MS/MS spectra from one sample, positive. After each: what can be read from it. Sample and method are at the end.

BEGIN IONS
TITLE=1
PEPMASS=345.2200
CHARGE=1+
67.0545 660 C5H7+
69.0701 501 C5H9+
79.0543 431 C6H7+
81.0701 886 C6H9+
83.0858 487 C6H11+
89.0597 981
93.0698 869 C7H9+
95.0855 999 C7H11+
107.0855 734 C8H11+
109.1012 538 C8H13+
121.1011 724 C9H13+
133.0860 545
135.1162 693 C10H15+
277.2152 650 C18H29O2+
END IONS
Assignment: Formula C20H34O2 ([M+K]+), rings plus double bonds: 4. No structure assigned. Retention time: 299 s.

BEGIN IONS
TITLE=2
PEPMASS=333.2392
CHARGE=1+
57.0703 27 C4H9+
58.0655 38
67.0545 38 C5H7+
79.0543 14 C6H7+
81.0700 48 C6H9+
89.0594 13
91.0542 106 C7H7+
93.0700 23 C7H9+
95.0854 38 C7H11+
107.0856 23 C8H11+
119.0851 12 C9H11+
135.1166 13 C10H15+
240.2674 48
333.2396 999 precursor
END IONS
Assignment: The ion is C19H34NaO3+. Another ion of the same compound would help confirm this. (p = 0.98). Retention time: 300 s.

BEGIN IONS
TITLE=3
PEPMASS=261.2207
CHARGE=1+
67.0545 199 C5H7+
79.0544 206 C6H7+
81.0700 252 C6H9+
93.0699 387 C7H9+
95.0854 218 C7H11+
107.0854 271 C8H11+
121.1011 272 C9H13+
131.0857 250 C10H11+
135.1168 223 C10H15+
147.1167 181 C11H15+
163.1481 197 C12H19+
173.1320 203 C13H17+
243.2106 684 C18H27+
261.2210 999 precursor
END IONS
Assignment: The ion is C18H29O+. Class: Fatty Acyls. (p = 1.00). Retention time: 300 s.

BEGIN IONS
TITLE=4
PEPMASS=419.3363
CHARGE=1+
57.0703 630 C4H9+
67.0545 589 C5H7+
69.0703 313 C5H9+
81.0700 796 C6H9+
83.0858 276 C6H11+
93.0699 384 C7H9+
95.0855 863 C7H11+
107.0856 436 C8H11+
109.1014 407 C8H13+
121.1010 597 C9H13+
135.1167 436 C10H15+
181.1226 264 C11H17O2+
347.2940 999 C23H39O2+
365.3055 689 C23H41O3+
END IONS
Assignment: Ion C23H47O6+, likely [M+H]+ of C23H46O6; structure open. Class: Fatty Acyls. (p = 0.95). Retention time: 300 s.
Ranked candidates for C23H46O6 [M+H]+: 9,10,12,13-tetrahydroxytricosanoic acid, CCCCCCCCCCC(O)C(O)CC(O)C(O)CCCCCCCC(=O)O (11%); CCCCCCCC(O)C(O)CCC(O)C(O)CCCCCCCCCC(=O)O (in silico) (7%); none of these (82%)

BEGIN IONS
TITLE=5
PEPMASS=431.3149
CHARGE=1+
57.0703 179 C4H9+
69.0702 999 C5H9+
81.0700 97 C6H9+
83.0856 258 C6H11+
93.0698 74 C7H9+
95.0855 112 C7H11+
107.0854 87 C8H11+
109.1011 82 C8H13+
253.1578 75
271.1688 98 C18H23O2+
371.2950 100
395.2939 170 C27H39O2+
413.3047 365 C27H41O3+
431.3157 818 precursor
END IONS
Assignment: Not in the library, but it fragments like Ergosterol peroxide (CC(C)C(C)C=CC(C)C1CCC2C1(C)CCC1C23C=CC2(CC(O)CCC12C)OO3) offset by +1.9793 = +O -CH2. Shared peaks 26, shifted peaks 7. That gives C27H42O4 ([M+H]+). Treat the relationship as a lead only. Retention time: 300 s.

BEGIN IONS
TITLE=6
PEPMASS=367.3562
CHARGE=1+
57.0703 440 C4H9+
67.0545 420 C5H7+
69.0701 490 C5H9+
71.0858 227 C5H11+
81.0700 829 C6H9+
83.0856 379 C6H11+
85.0648 243 C5H9O+
93.0698 307 C7H9+
95.0855 999 C7H11+
107.0855 327 C8H11+
109.1013 432 C8H13+
121.1012 314 C9H13+
123.1168 212 C9H15+
349.3104 466
END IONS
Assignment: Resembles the [M+H]+ spectrum of FA 18:1 (m/z 283.2632); the precursor differs by +C6H12. 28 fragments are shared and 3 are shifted. Ion C24H47O2+, neutral C24H46O2. Most simply C6H12 more (longer chain), position undetermined. The formula is firmer than the structure. Retention time: 301 s.

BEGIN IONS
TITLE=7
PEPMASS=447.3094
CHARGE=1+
57.0704 247 C4H9+
69.0702 590 C5H9+
81.0700 416 C6H9+
83.0857 295 C6H11+
95.0855 407 C7H11+
107.0855 300 C8H11+
109.1012 261 C8H13+
121.1011 336 C9H13+
135.1168 237 C10H15+
301.2158 999 C20H29O2+
375.3265 217 C25H43O2+
411.2895 268 C27H39O3+
429.2957 371
447.3084 472 precursor
END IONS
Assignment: The ion is C27H43O5+. (p = 0.91). Retention time: 302 s.

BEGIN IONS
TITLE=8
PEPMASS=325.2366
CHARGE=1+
55.0183 525
55.0547 431 C4H7+
67.0545 523 C5H7+
81.0699 701 C6H9+
93.0698 361 C7H9+
95.0854 556 C7H11+
107.0855 426 C8H11+
109.1011 524 C8H13+
125.0960 999 C8H13O+
133.1011 744 C10H13+
137.0960 339 C9H13O+
151.1117 637 C10H15O+
275.1999 722 C18H27O2+
293.2104 607 C18H29O3+
END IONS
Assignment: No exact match. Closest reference: FA 18:2;O3 ([M+H-H2O]+ 311.2217), shifted by +14.0157 (+CH2). 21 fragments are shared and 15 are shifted. That gives C19H33O4+. The link is tentative. Retention time: 302 s.

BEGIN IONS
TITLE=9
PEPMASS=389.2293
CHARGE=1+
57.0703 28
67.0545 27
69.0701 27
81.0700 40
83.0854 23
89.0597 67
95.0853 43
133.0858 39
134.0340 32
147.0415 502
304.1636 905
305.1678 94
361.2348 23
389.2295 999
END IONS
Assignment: Unassigned. Retention time: 303 s.

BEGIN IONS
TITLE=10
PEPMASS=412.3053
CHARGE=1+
57.0703 284 C4H9+
59.0607 384
69.0702 999 C5H9+
81.0698 404 C6H9+
83.0858 304 C6H11+
95.0855 291 C7H11+
105.0698 187 C8H9+
107.0852 174 C8H11+
109.1012 234 C8H13+
121.1012 207 C9H13+
185.1326 177 C14H17+
189.0912 250 C12H13O2+
363.2535 469 C22H35O4+
393.3146 183
END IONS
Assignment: Ion C23H42NO5+, likely [M+NH4]+ of C23H38O5; structure open. (p = 1.00). Retention time: 305 s.
Ranked candidates for C23H38O5 [M+NH4]+: Gemeprost, CCCCC(C)(C)C(O)C=CC1C(O)CC(=O)C1CCCCC=CC(=O)OC (40%); COC1(OC)CCC2(C)C(CCC3C2CCC2(C)C3CC(=O)C2(O)C(C)O)C1 (5%); none of these (55%)

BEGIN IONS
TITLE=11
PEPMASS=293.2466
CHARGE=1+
67.0545 656 C5H7+
69.0701 101 C5H9+
81.0700 995 C6H9+
93.0698 112 C7H9+
95.0854 999 C7H11+
107.0854 113 C8H11+
109.1011 432 C8H13+
121.1011 125 C9H13+
123.1167 251 C9H15+
135.1167 110 C10H15+
137.1323 147 C10H17+
173.1324 112
243.2102 98 C18H27+
293.2459 142 precursor
END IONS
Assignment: The ion is C19H33O2+. Class: Fatty Acyls. (p = 1.00). Retention time: 305 s.

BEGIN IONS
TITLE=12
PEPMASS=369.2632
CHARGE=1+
57.0703 632 C4H9+
67.0545 492 C5H7+
69.0701 960 C5H9+
81.0699 985 C6H9+
83.0856 800 C6H11+
95.0854 877 C7H11+
97.1011 786 C7H13+
109.1011 525 C8H13+
119.0854 893 C9H11+
133.1010 999 C10H13+
147.1167 637 C11H15+
165.0909 610 C10H13O2+
245.2260 902 C18H29+
291.2310 603 C19H31O2+
END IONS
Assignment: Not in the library, but it fragments like Rangiformic acid (CCCCCCCCCCCCCCC(C(=O)OC)C(CC(=O)O)C(=O)O) offset by -18.0106 = -H2O. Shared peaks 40, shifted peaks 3. That gives C21H37O5+. Reads as water lost: an anhydro form, or an in-source dehydration ion of the same compound. Retention time: 305 s.

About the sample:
Source given for the study: environmental samples
Instrument: Q Exactive
Preparation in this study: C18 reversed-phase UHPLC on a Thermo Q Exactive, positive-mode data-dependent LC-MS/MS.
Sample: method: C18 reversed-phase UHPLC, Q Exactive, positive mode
Dataset: EMP 500 Metabolomics
